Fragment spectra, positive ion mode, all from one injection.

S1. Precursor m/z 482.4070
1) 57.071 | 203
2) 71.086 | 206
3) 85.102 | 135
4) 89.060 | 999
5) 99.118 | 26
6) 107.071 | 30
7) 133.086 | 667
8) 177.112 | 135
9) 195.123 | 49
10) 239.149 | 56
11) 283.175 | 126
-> Ion C25H56NO7+, likely [M+NH4]+ of C25H52O7; structure open. Estimated probability 0.99. Retention 78.0 min.
Fragment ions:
57.071 = C4H9+
71.086 = C5H11+
85.102 = C6H13+
195.123 = C8H19O5+
Chance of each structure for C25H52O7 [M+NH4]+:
30% CCCCCCCCCCCCCOCCOCCOCCOCCOCCOCCO
11% CC(C)CCCCCCCCCCOCCOCCOCCOCCOCCOCCO
59% none of these

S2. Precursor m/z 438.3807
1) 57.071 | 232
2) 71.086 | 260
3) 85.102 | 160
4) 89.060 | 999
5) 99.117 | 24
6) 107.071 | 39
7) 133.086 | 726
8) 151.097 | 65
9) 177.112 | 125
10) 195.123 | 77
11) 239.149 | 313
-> Ion C23H52NO6+, likely [M+NH4]+ of C23H48O6; structure open. Estimated probability 0.91. Retention 78.0 min.
Fragment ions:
57.071 = C4H9+
71.086 = C5H11+
85.102 = C6H13+
151.097 = C6H15O4+
195.123 = C8H19O5+
Chance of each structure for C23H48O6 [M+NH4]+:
30% 2-[2-[2-[2-(2-tridecoxyethoxy)ethoxy]ethoxy]ethoxy]ethanol, CCCCCCCCCCCCCOCCOCCOCCOCCOCCO
7% CCCCCCCCCCCC(C)OCCOCCOCCOCCOCCO (in silico)
63% none of these

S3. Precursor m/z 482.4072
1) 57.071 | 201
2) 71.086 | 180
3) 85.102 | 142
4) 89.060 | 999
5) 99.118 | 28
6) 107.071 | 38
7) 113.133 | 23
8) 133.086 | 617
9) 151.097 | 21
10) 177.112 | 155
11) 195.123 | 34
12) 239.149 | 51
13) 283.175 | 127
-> Ion C25H56NO7+, likely [M+NH4]+ of C25H52O7; structure open. Estimated probability 0.99. Retention 78.0 min.
Fragment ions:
57.071 = C4H9+
71.086 = C5H11+
85.102 = C6H13+
Chance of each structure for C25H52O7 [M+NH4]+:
30% CCCCCCCCCCCCCOCCOCCOCCOCCOCCOCCO
11% CC(C)CCCCCCCCCCOCCOCCOCCOCCOCCOCCO
59% none of these

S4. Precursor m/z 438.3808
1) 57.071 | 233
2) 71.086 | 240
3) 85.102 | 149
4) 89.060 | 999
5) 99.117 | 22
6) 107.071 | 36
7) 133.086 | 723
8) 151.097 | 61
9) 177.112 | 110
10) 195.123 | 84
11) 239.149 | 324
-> Ion C23H52NO6+, likely [M+NH4]+ of C23H48O6; structure open. Likely class: Organooxygen compounds. Estimated probability 0.92. Retention 78.0 min.
Fragment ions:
57.071 = C4H9+
71.086 = C5H11+
85.102 = C6H13+
151.097 = C6H15O4+
Chance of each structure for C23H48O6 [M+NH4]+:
30% 2-[2-[2-[2-(2-tridecoxyethoxy)ethoxy]ethoxy]ethoxy]ethanol, CCCCCCCCCCCCCOCCOCCOCCOCCOCCO
7% CCCCCCCCCCCC(C)OCCOCCOCCOCCOCCO (in silico)
63% none of these

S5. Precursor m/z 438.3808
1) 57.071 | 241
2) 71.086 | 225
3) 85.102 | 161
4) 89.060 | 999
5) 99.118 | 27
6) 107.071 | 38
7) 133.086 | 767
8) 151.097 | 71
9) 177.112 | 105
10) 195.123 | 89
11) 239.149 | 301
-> Ion C23H52NO6+, likely [M+NH4]+ of C23H48O6; structure open. Estimated probability 0.92. Retention 78.1 min.
Fragment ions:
57.071 = C4H9+
71.086 = C5H11+
85.102 = C6H13+
151.097 = C6H15O4+
Chance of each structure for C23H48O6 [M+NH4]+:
30% 2-[2-[2-[2-(2-tridecoxyethoxy)ethoxy]ethoxy]ethoxy]ethanol, CCCCCCCCCCCCCOCCOCCOCCOCCOCCO
7% CCCCCCCCCCCC(C)OCCOCCOCCOCCOCCO (in silico)
63% none of these

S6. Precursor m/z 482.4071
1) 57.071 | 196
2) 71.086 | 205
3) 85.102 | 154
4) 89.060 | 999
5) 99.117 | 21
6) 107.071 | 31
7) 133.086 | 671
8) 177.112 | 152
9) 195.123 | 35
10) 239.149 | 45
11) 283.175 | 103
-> Ion C25H56NO7+, likely [M+NH4]+ of C25H52O7; structure open. Likely class: Organooxygen compounds. Estimated probability 0.99. Retention 78.1 min.
Fragment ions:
57.071 = C4H9+
71.086 = C5H11+
85.102 = C6H13+
Chance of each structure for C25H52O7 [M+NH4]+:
30% CCCCCCCCCCCCCOCCOCCOCCOCCOCCOCCO
11% CC(C)CCCCCCCCCCOCCOCCOCCOCCOCCOCCO
59% none of these

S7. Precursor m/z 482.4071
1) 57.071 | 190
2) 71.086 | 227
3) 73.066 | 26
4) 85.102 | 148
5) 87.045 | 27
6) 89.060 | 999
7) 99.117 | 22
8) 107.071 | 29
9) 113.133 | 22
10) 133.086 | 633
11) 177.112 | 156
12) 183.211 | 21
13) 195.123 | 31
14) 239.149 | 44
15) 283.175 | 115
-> Ion C25H56NO7+, likely [M+NH4]+ of C25H52O7; structure open. Estimated probability 0.99. Retention 78.1 min.
Fragment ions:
57.071 = C4H9+
71.086 = C5H11+
85.102 = C6H13+
Chance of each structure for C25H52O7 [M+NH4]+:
30% CCCCCCCCCCCCCOCCOCCOCCOCCOCCOCCO
11% CC(C)CCCCCCCCCCOCCOCCOCCOCCOCCOCCO
59% none of these

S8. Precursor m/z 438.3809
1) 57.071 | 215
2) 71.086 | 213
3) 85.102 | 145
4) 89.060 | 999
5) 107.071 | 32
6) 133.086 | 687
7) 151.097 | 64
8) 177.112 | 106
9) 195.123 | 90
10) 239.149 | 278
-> Ion C23H52NO6+, likely [M+NH4]+ of C23H48O6; structure open. Likely class: Organooxygen compounds. Estimated probability 0.92. Retention 78.1 min.
Fragment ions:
57.071 = C4H9+
71.086 = C5H11+
85.102 = C6H13+
151.097 = C6H15O4+
Chance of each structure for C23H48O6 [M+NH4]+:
30% 2-[2-[2-[2-(2-tridecoxyethoxy)ethoxy]ethoxy]ethoxy]ethanol, CCCCCCCCCCCCCOCCOCCOCCOCCOCCO
7% CCCCCCCCCCCC(C)OCCOCCOCCOCCOCCO (in silico)
63% none of these

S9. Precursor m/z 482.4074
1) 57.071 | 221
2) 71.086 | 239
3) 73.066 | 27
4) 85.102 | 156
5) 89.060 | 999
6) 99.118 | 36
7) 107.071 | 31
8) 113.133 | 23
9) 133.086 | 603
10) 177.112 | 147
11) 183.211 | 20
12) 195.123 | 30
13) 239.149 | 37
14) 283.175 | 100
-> Ion C25H56NO7+, likely [M+NH4]+ of C25H52O7; structure open. Likely class: Organooxygen compounds. Estimated probability 0.99. Retention 78.1 min.
Fragment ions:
57.071 = C4H9+
71.086 = C5H11+
85.102 = C6H13+
Chance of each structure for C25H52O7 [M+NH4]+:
30% CCCCCCCCCCCCCOCCOCCOCCOCCOCCOCCO
11% CC(C)CCCCCCCCCCOCCOCCOCCOCCOCCOCCO
59% none of these

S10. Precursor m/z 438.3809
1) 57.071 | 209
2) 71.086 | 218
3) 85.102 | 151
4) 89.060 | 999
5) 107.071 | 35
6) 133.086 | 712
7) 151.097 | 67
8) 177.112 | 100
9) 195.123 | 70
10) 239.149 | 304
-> Ion C23H52NO6+, likely [M+NH4]+ of C23H48O6; structure open. Likely class: Organooxygen compounds. Estimated probability 0.91. Retention 78.1 min.
Fragment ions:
57.071 = C4H9+
71.086 = C5H11+
85.102 = C6H13+
151.097 = C6H15O4+
Chance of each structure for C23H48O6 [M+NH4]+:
30% 2-[2-[2-[2-(2-tridecoxyethoxy)ethoxy]ethoxy]ethoxy]ethanol, CCCCCCCCCCCCCOCCOCCOCCOCCOCCO
7% CCCCCCCCCCCC(C)OCCOCCOCCOCCOCCO (in silico)
63% none of these

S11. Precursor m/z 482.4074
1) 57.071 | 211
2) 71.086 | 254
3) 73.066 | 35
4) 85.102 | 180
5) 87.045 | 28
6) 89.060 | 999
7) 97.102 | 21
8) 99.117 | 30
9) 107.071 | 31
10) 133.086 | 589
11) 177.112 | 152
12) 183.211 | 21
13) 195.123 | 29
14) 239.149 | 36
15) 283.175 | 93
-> Ion C25H56NO7+, likely [M+NH4]+ of C25H52O7; structure open. Estimated probability 0.99. Retention 78.1 min.
Fragment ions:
57.071 = C4H9+
71.086 = C5H11+
85.102 = C6H13+
Chance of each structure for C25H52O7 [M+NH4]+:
30% CCCCCCCCCCCCCOCCOCCOCCOCCOCCOCCO
11% CC(C)CCCCCCCCCCOCCOCCOCCOCCOCCOCCO
59% none of these

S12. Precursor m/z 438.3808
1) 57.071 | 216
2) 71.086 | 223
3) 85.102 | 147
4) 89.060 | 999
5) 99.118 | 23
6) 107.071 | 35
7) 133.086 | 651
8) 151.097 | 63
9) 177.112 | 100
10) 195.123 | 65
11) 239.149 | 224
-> Ion C23H52NO6+, likely [M+NH4]+ of C23H48O6; structure open. Likely class: Organooxygen compounds. Estimated probability 0.91. Retention 78.1 min.
Fragment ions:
57.071 = C4H9+
71.086 = C5H11+
85.102 = C6H13+
151.097 = C6H15O4+
195.123 = C8H19O5+
Chance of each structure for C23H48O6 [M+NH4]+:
30% 2-[2-[2-[2-(2-tridecoxyethoxy)ethoxy]ethoxy]ethoxy]ethanol, CCCCCCCCCCCCCOCCOCCOCCOCCOCCO
7% CCCCCCCCCCCC(C)OCCOCCOCCOCCOCCO (in silico)
63% none of these

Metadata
Organism: Streptomyces coelicolor
MS platform: Diones UltiMate 3000
Study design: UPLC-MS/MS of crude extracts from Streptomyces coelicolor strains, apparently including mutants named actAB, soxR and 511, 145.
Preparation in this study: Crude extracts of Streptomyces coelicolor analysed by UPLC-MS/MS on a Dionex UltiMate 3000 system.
Project: Streptomyces data August 2019
